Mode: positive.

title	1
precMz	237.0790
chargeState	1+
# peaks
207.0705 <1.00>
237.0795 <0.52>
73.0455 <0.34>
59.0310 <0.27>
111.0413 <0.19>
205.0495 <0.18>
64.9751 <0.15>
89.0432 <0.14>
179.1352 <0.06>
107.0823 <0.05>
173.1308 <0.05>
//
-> Unknown.

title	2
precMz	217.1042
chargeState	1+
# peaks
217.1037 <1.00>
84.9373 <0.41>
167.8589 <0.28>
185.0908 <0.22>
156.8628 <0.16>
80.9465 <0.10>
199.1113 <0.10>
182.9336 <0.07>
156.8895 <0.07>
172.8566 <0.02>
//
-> No annotation.

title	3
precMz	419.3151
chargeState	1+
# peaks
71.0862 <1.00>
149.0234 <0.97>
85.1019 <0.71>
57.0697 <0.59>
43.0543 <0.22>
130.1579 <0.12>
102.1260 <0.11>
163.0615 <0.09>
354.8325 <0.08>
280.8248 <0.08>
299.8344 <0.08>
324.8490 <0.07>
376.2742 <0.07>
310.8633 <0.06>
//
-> Level 2: Bis(3,5,5-trimethylhexyl) phthalate | C26H42O4 | [M+H]+ | CC(CCOC(=O)c1ccccc1C(=O)OCCC(C)CC(C)(C)C)CC(C)(C)C Isomers are not excluded.
Peak formulas, by exact mass: m/z 149.0234 C8H5O3+; m/z 85.1019 C6H13+; m/z 71.0862 C5H11+; m/z 57.0697 C4H9+; m/z 43.0543 C3H7+

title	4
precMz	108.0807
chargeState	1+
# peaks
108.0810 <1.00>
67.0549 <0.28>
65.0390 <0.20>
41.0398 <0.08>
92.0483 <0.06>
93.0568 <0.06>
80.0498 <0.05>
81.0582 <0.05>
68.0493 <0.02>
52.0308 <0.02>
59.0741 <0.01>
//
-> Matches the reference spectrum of 2,6-Dimethylpyridine. Formula C7H9N, ion [M+H]+, structure Cc1cccc(C)n1. A positional isomer or stereoisomer could give the same spectrum.
Peak formulas, by exact mass: m/z 108.0810 C7H10N+ (precursor); m/z 93.0568 C6H7N+•; m/z 92.0483 C6H6N+ loss of CH4; m/z 80.0498 C5H6N+ loss of C2H4; m/z 67.0549 C5H7+ loss of C2H3N; m/z 65.0390 C5H5+ loss of C2H5N

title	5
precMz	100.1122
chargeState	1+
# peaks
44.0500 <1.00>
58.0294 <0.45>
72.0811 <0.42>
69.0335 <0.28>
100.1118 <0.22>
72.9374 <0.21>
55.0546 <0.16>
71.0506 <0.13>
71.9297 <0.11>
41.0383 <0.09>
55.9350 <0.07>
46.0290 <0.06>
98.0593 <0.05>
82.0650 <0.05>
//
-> C6H14N+; most likely C6H13N as [M+H]+. No structure assigned. Confidence 0.97.
Peak formulas, by exact mass: m/z 100.1118 C6H14N+ (precursor); m/z 72.0811 C4H10N+ loss of C2H4; m/z 55.0546 C4H7+ loss of C2H7N; m/z 44.0500 C2H6N+ loss of C4H8; m/z 41.0383 C3H5+ loss of C3H9N
Ranked candidates for C6H13N [M+H]+: CC1CCCCN1 (13%); Cyclohexylamine, NC1CCCCC1 (6%); 2,5-dimethylpyrrolidine, CC1CCC(C)N1 (3%); not listed (78%)

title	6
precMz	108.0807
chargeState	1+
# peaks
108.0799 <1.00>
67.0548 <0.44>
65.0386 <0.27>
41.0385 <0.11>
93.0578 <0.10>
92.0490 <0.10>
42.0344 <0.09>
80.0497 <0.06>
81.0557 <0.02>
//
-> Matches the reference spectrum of 2,6-Dimethylpyridine. Formula C7H9N, ion [M+H]+, structure Cc1cccc(C)n1. Class: Organoheterocyclic compounds / Pyridines and derivatives.
Peak formulas, by exact mass: m/z 108.0799 C7H10N+ (precursor); m/z 93.0578 C6H7N+•; m/z 92.0490 C6H6N+ loss of CH4; m/z 80.0497 C5H6N+ loss of C2H4; m/z 67.0548 C5H7+ loss of C2H3N; m/z 65.0386 C5H5+ loss of C2H5N; m/z 42.0344 C2H4N+ loss of C5H6; m/z 41.0385 C3H5+ loss of C4H5N

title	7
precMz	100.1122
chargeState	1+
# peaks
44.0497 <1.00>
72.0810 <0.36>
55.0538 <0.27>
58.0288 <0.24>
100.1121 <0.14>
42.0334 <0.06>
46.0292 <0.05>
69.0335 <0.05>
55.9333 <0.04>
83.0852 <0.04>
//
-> C6H14N+; most likely C6H13N as [M+H]+. No structure assigned. Confidence 0.97.
Peak formulas, by exact mass: m/z 100.1121 C6H14N+ (precursor); m/z 83.0852 C6H11+ loss of NH3; m/z 72.0810 C4H10N+ loss of C2H4; m/z 55.0538 C4H7+ loss of C2H7N; m/z 44.0497 C2H6N+ loss of C4H8; m/z 42.0334 C2H4N+ loss of C4H10
Ranked candidates for C6H13N [M+H]+: CC1CCCCN1 (13%); Cyclohexylamine, NC1CCCCC1 (6%); 2,5-dimethylpyrrolidine, CC1CCC(C)N1 (3%); not listed (78%)

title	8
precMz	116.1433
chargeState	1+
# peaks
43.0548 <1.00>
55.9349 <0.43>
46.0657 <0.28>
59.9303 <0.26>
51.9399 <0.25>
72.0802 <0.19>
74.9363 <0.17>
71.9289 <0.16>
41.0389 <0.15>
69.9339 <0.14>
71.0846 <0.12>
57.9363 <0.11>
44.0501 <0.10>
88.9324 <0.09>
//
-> C7H18N+; most likely C7H17N as [M+H]+. No structure assigned. Class: Organonitrogen compounds. Confidence 0.92.
Peak formulas, by exact mass: m/z 72.0802 C4H10N+ loss of C3H8; m/z 71.0846 C5H11+ loss of C2H7N; m/z 46.0657 C2H8N+ loss of C5H10; m/z 44.0501 C2H6N+ loss of C5H12; m/z 43.0548 C3H7+ loss of C4H11N; m/z 41.0389 C3H5+ loss of C4H13N
Ranked candidates for C7H17N [M+H]+: N,N-dimethylpentan-1-amine, CCCCCN(C)C (10%); not listed (90%)

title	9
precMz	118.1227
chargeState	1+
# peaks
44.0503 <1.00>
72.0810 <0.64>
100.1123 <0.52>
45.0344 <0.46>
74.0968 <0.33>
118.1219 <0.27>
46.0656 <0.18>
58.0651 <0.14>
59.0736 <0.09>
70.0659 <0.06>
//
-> [M+H]+, C6H15NO, CCN(CC)CCO, N,N-Diethylethanolamine [level 2]. Belongs to Organonitrogen compounds.
Peak formulas, by exact mass: m/z 118.1219 C6H16NO+ (precursor); m/z 100.1123 C6H14N+ loss of H2O; m/z 74.0968 C4H12N+ loss of C2H4O; m/z 72.0810 C4H10N+ loss of C2H6O; m/z 58.0651 C3H8N+ loss of C3H8O; m/z 46.0656 C2H8N+ loss of C4H8O; m/z 44.0503 C2H6N+ loss of C4H10O

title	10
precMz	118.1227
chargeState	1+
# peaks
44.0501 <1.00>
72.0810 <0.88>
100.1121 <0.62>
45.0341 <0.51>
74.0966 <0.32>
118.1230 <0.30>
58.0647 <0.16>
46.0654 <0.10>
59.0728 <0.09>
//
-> Neutral formula C6H15NO ([M+H]+); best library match N,N-Diethylethanolamine, SMILES CCN(CC)CCO. No standard was run, so an isomer is possible.
Peak formulas, by exact mass: m/z 118.1230 C6H16NO+ (precursor); m/z 100.1121 C6H14N+ loss of H2O; m/z 74.0966 C4H12N+ loss of C2H4O; m/z 72.0810 C4H10N+ loss of C2H6O; m/z 58.0647 C3H8N+ loss of C3H8O; m/z 46.0654 C2H8N+ loss of C4H8O; m/z 45.0341 C2H5O+ loss of C4H11N; m/z 44.0501 C2H6N+ loss of C4H10O

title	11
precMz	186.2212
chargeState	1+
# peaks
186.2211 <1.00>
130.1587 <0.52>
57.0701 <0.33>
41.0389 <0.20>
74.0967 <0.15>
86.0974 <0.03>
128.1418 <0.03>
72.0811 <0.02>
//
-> Neutral formula C12H27N ([M+H]+); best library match Tributylamine, SMILES C(CC)CN(CCCC)CCCC. Regioisomers cannot be ruled out by MS2.
Peak formulas, by exact mass: m/z 186.2211 C12H28N+ (precursor); m/z 130.1587 C8H20N+ loss of C4H8; m/z 74.0967 C4H12N+ loss of C8H16; m/z 72.0811 C4H10N+ loss of C8H18; m/z 57.0701 C4H9+ loss of C8H19N

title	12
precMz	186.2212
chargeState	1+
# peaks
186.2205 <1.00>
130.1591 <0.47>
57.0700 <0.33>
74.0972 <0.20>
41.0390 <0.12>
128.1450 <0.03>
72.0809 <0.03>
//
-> The ion is C12H28N+. Confidence 1.00.
Peak formulas, by exact mass: m/z 186.2205 C12H28N+ (precursor); m/z 130.1591 C8H20N+ loss of C4H8; m/z 72.0809 C4H10N+ loss of C8H18; m/z 57.0700 C4H9+ loss of C8H19N; m/z 41.0390 C3H5+ loss of C9H23N

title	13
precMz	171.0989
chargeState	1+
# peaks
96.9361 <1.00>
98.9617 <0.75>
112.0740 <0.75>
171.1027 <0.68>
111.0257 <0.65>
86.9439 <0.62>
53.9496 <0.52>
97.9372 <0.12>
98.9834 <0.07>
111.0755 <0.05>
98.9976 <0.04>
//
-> No annotation.

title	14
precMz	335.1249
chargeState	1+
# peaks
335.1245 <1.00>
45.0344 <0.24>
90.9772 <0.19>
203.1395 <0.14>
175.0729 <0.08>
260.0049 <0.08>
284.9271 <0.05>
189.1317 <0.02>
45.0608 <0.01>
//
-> Unassigned.

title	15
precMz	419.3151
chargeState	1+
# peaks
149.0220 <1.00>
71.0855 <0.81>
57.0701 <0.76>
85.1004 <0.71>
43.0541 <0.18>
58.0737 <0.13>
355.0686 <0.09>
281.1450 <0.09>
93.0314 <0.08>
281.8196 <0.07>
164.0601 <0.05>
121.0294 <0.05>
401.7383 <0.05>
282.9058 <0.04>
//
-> Neutral formula C26H42O4 ([M+H]+); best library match Bis(3,5,5-trimethylhexyl) phthalate, SMILES CC(CCOC(=O)c1ccccc1C(=O)OCCC(C)CC(C)(C)C)CC(C)(C)C. The isomer Diisononyl phthalate (CC(C)CCCCCCOC(=O)c1ccccc1C(=O)OCCCCCCC(C)C) fits about as well.
Peak formulas, by exact mass: m/z 149.0220 C8H5O3+; m/z 85.1004 C6H13+; m/z 71.0855 C5H11+; m/z 57.0701 C4H9+; m/z 43.0541 C3H7+

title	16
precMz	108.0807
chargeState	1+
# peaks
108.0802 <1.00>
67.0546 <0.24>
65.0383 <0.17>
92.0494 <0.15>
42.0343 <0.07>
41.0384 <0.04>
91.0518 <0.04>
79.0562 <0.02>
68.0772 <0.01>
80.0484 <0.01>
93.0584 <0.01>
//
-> 2,6-Dimethylpyridine, C7H9N, [M+H]+, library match (level 2). SMILES Cc1cccc(C)n1 No standard was run, so an isomer is possible. Compound class: Organoheterocyclic compounds / Pyridines and derivatives.
Peak formulas, by exact mass: m/z 108.0802 C7H10N+ (precursor); m/z 92.0494 C6H6N+ loss of CH4; m/z 80.0484 C5H6N+ loss of C2H4; m/z 67.0546 C5H7+ loss of C2H3N; m/z 65.0383 C5H5+ loss of C2H5N; m/z 42.0343 C2H4N+ loss of C5H6; m/z 41.0384 C3H5+ loss of C4H5N

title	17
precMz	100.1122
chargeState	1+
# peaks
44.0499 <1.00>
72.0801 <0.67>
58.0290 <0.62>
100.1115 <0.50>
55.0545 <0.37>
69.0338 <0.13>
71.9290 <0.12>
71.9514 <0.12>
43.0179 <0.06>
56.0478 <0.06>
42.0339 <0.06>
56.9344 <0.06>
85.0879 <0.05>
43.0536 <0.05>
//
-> C6H14N+; most likely C6H13N as [M+H]+. No structure assigned. Confidence 0.96.
Peak formulas, by exact mass: m/z 100.1115 C6H14N+ (precursor); m/z 72.0801 C4H10N+ loss of C2H4; m/z 55.0545 C4H7+ loss of C2H7N; m/z 44.0499 C2H6N+ loss of C4H8; m/z 43.0536 C3H7+ loss of C3H7N; m/z 42.0339 C2H4N+ loss of C4H10
Ranked candidates for C6H13N [M+H]+: CC1CCCCN1 (13%); Cyclohexylamine, NC1CCCCC1 (6%); 2,5-dimethylpyrrolidine, CC1CCC(C)N1 (3%); not listed (78%)

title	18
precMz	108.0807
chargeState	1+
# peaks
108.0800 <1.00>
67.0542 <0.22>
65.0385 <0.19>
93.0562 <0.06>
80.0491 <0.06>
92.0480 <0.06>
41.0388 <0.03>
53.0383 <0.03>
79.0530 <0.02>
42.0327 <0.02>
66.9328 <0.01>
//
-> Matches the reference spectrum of 2,6-Dimethylpyridine. Formula C7H9N, ion [M+H]+, structure Cc1cccc(C)n1. Ambiguous: 3,5-Dimethylpyridine (Cc1cncc(C)c1) fits too. Compound class: Pyridines and derivatives.
Peak formulas, by exact mass: m/z 108.0800 C7H10N+ (precursor); m/z 93.0562 C6H7N+•; m/z 80.0491 C5H6N+ loss of C2H4; m/z 79.0530 C6H7+ loss of CH3N; m/z 67.0542 C5H7+ loss of C2H3N; m/z 65.0385 C5H5+ loss of C2H5N

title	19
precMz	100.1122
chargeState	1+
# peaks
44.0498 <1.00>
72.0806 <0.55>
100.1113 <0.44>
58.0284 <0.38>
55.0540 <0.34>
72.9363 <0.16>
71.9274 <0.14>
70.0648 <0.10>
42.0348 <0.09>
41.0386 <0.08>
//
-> C6H14N+; most likely C6H13N as [M+H]+. No structure assigned. Confidence 0.97.
Peak formulas, by exact mass: m/z 100.1113 C6H14N+ (precursor); m/z 72.0806 C4H10N+ loss of C2H4; m/z 70.0648 C4H8N+ loss of C2H6; m/z 55.0540 C4H7+ loss of C2H7N; m/z 44.0498 C2H6N+ loss of C4H8; m/z 41.0386 C3H5+ loss of C3H9N
Ranked candidates for C6H13N [M+H]+: CC1CCCCN1 (13%); Cyclohexylamine, NC1CCCCC1 (6%); 2,5-dimethylpyrrolidine, CC1CCC(C)N1 (3%); not listed (78%)

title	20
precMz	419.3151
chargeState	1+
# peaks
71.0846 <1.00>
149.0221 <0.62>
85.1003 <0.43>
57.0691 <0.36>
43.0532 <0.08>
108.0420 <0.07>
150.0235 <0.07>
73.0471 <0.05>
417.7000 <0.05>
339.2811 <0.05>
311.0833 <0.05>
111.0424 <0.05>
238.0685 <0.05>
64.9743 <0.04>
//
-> C26H42O4, seen as [M+H]+. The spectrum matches Bis(3,5,5-trimethylhexyl) phthalate, C(=O)(OCCC(C)CC(C)(C)C)c1ccccc1C(=O)OCCC(C)CC(C)(C)C (MSI level 2). No standard was run, so an isomer is possible.
Peak formulas, by exact mass: m/z 149.0221 C8H5O3+; m/z 85.1003 C6H13+; m/z 71.0846 C5H11+; m/z 57.0691 C4H9+; m/z 43.0532 C3H7+

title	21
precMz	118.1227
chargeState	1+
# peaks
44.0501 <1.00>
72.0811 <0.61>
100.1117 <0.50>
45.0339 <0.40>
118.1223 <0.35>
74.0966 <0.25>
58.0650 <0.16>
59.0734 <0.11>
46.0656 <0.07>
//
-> Level 2: N,N-Diethylethanolamine | C6H15NO | [M+H]+ | C(O)CN(CC)CC.
Peak formulas, by exact mass: m/z 118.1223 C6H16NO+ (precursor); m/z 100.1117 C6H14N+ loss of H2O; m/z 74.0966 C4H12N+ loss of C2H4O; m/z 72.0811 C4H10N+ loss of C2H6O; m/z 58.0650 C3H8N+ loss of C3H8O; m/z 46.0656 C2H8N+ loss of C4H8O; m/z 45.0339 C2H5O+ loss of C4H11N; m/z 44.0501 C2H6N+ loss of C4H10O

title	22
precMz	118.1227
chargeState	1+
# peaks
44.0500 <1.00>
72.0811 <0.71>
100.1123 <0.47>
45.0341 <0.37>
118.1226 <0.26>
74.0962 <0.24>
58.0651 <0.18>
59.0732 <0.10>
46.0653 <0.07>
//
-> N,N-Diethylethanolamine, C6H15NO, [M+H]+, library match (level 2). SMILES CCN(CC)CCO. Compound class: Organic nitrogen compounds > Organonitrogen compounds.
Peak formulas, by exact mass: m/z 118.1226 C6H16NO+ (precursor); m/z 100.1123 C6H14N+ loss of H2O; m/z 74.0962 C4H12N+ loss of C2H4O; m/z 72.0811 C4H10N+ loss of C2H6O; m/z 58.0651 C3H8N+ loss of C3H8O; m/z 46.0653 C2H8N+ loss of C4H8O; m/z 45.0341 C2H5O+ loss of C4H11N; m/z 44.0500 C2H6N+ loss of C4H10O

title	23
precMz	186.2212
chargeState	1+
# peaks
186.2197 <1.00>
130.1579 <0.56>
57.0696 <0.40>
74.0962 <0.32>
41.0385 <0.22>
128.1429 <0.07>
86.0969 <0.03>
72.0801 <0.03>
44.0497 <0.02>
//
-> Neutral formula C12H27N ([M+H]+); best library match Tributylamine, SMILES C(CC)CN(CCCC)CCCC.
Peak formulas, by exact mass: m/z 186.2197 C12H28N+ (precursor); m/z 130.1579 C8H20N+ loss of C4H8; m/z 128.1429 C8H18N+ loss of C4H10; m/z 86.0969 C5H12N+ loss of C7H16; m/z 74.0962 C4H12N+ loss of C8H16; m/z 72.0801 C4H10N+ loss of C8H18; m/z 57.0696 C4H9+ loss of C8H19N

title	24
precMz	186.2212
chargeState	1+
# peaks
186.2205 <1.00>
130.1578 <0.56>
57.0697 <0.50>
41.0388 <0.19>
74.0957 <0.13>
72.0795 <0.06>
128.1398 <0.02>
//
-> The ion is C12H28N+. Class: Organonitrogen compounds. Confidence 1.00.
Peak formulas, by exact mass: m/z 186.2205 C12H28N+ (precursor); m/z 130.1578 C8H20N+ loss of C4H8; m/z 74.0957 C4H12N+ loss of C8H16; m/z 57.0697 C4H9+ loss of C8H19N; m/z 41.0388 C3H5+ loss of C9H23N

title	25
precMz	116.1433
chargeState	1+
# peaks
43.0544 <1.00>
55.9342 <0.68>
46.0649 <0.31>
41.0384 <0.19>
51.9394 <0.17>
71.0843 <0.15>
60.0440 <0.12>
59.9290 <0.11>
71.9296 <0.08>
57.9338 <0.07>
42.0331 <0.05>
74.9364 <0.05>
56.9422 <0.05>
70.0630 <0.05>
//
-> C7H18N+; most likely C7H17N as [M+H]+. No structure assigned. Class: Organonitrogen compounds. Confidence 0.91.
Peak formulas, by exact mass: m/z 71.0843 C5H11+ loss of C2H7N; m/z 46.0649 C2H8N+ loss of C5H10; m/z 43.0544 C3H7+ loss of C4H11N; m/z 41.0384 C3H5+ loss of C4H13N
Ranked candidates for C7H17N [M+H]+: N,N-dimethylpentan-1-amine, CCCCCN(C)C (10%); not listed (90%)

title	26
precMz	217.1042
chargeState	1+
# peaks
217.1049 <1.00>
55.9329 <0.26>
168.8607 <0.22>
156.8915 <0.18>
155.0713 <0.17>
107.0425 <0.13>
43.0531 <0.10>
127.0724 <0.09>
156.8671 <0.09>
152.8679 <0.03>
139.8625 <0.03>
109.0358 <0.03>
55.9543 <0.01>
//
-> No confident match or formula.

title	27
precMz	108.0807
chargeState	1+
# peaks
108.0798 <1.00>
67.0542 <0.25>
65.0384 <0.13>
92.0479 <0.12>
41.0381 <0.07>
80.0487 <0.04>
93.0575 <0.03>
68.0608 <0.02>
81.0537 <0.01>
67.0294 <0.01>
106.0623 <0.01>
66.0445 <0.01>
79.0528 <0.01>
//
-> Level 2: 2,6-Dimethylpyridine | C7H9N | [M+H]+ | Cc1cccc(C)n1.
Peak formulas, by exact mass: m/z 108.0798 C7H10N+ (precursor); m/z 93.0575 C6H7N+•; m/z 80.0487 C5H6N+ loss of C2H4; m/z 67.0542 C5H7+ loss of C2H3N; m/z 65.0384 C5H5+ loss of C2H5N; m/z 41.0381 C3H5+ loss of C4H5N

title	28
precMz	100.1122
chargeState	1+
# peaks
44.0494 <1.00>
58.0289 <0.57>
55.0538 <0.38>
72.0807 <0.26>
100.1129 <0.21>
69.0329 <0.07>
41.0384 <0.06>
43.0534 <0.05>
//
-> C6H14N+; most likely C6H13N as [M+H]+. No structure assigned. Confidence 0.97.
Peak formulas, by exact mass: m/z 100.1129 C6H14N+ (precursor); m/z 72.0807 C4H10N+ loss of C2H4; m/z 55.0538 C4H7+ loss of C2H7N; m/z 44.0494 C2H6N+ loss of C4H8; m/z 43.0534 C3H7+ loss of C3H7N; m/z 41.0384 C3H5+ loss of C3H9N
Ranked candidates for C6H13N [M+H]+: CC1CCCCN1 (13%); Cyclohexylamine, NC1CCCCC1 (6%); 2,5-dimethylpyrrolidine, CC1CCC(C)N1 (3%); not listed (78%)

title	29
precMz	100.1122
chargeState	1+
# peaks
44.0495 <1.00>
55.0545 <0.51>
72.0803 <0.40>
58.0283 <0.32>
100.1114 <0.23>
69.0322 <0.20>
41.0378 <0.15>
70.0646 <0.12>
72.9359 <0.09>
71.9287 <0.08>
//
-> C6H14N+; most likely C6H13N as [M+H]+. No structure assigned. Confidence 0.97.
Peak formulas, by exact mass: m/z 100.1114 C6H14N+ (precursor); m/z 72.0803 C4H10N+ loss of C2H4; m/z 70.0646 C4H8N+ loss of C2H6; m/z 55.0545 C4H7+ loss of C2H7N; m/z 44.0495 C2H6N+ loss of C4H8; m/z 41.0378 C3H5+ loss of C3H9N
Ranked candidates for C6H13N [M+H]+: CC1CCCCN1 (13%); Cyclohexylamine, NC1CCCCC1 (6%); 2,5-dimethylpyrrolidine, CC1CCC(C)N1 (3%); not listed (78%)

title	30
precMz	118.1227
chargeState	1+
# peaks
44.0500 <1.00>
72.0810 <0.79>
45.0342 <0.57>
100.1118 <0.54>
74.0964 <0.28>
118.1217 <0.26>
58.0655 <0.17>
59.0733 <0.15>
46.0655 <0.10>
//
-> C6H15NO, seen as [M+H]+. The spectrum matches N,N-Diethylethanolamine, CCN(CC)CCO (MSI level 2). (Organic nitrogen compounds / Organonitrogen compounds).
Peak formulas, by exact mass: m/z 118.1217 C6H16NO+ (precursor); m/z 100.1118 C6H14N+ loss of H2O; m/z 74.0964 C4H12N+ loss of C2H4O; m/z 72.0810 C4H10N+ loss of C2H6O; m/z 58.0655 C3H8N+ loss of C3H8O; m/z 46.0655 C2H8N+ loss of C4H8O; m/z 45.0342 C2H5O+ loss of C4H11N; m/z 44.0500 C2H6N+ loss of C4H10O

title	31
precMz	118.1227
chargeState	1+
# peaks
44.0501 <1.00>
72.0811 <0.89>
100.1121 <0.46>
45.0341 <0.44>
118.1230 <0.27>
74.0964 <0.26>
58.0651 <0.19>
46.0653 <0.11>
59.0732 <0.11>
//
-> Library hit: N,N-Diethylethanolamine; C6H15NO; [M+H]+; CCN(CC)CCO. Regioisomers cannot be ruled out by MS2. Compound class: Organic nitrogen compounds / Organonitrogen compounds.
Peak formulas, by exact mass: m/z 118.1230 C6H16NO+ (precursor); m/z 100.1121 C6H14N+ loss of H2O; m/z 74.0964 C4H12N+ loss of C2H4O; m/z 72.0811 C4H10N+ loss of C2H6O; m/z 58.0651 C3H8N+ loss of C3H8O; m/z 46.0653 C2H8N+ loss of C4H8O; m/z 45.0341 C2H5O+ loss of C4H11N; m/z 44.0501 C2H6N+ loss of C4H10O

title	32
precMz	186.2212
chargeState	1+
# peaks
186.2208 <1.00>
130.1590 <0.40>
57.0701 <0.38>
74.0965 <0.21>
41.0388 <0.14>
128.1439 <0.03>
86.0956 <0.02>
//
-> Neutral formula C12H27N ([M+H]+); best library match Tributylamine, SMILES CCCCN(CCCC)CCCC.
Peak formulas, by exact mass: m/z 186.2208 C12H28N+ (precursor); m/z 130.1590 C8H20N+ loss of C4H8; m/z 128.1439 C8H18N+ loss of C4H10; m/z 86.0956 C5H12N+ loss of C7H16; m/z 74.0965 C4H12N+ loss of C8H16; m/z 57.0701 C4H9+ loss of C8H19N

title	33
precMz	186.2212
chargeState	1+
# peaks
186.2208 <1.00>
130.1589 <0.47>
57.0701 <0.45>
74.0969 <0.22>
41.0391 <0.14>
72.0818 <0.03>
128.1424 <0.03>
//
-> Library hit: Tributylamine; C12H27N; [M+H]+; CCCCN(CCCC)CCCC. Isomers are not excluded.
Peak formulas, by exact mass: m/z 186.2208 C12H28N+ (precursor); m/z 130.1589 C8H20N+ loss of C4H8; m/z 128.1424 C8H18N+ loss of C4H10; m/z 74.0969 C4H12N+ loss of C8H16; m/z 57.0701 C4H9+ loss of C8H19N

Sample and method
Organism or sample type: Homo sapiens
Instrument: 6545 Q-TOF LC/MS
Study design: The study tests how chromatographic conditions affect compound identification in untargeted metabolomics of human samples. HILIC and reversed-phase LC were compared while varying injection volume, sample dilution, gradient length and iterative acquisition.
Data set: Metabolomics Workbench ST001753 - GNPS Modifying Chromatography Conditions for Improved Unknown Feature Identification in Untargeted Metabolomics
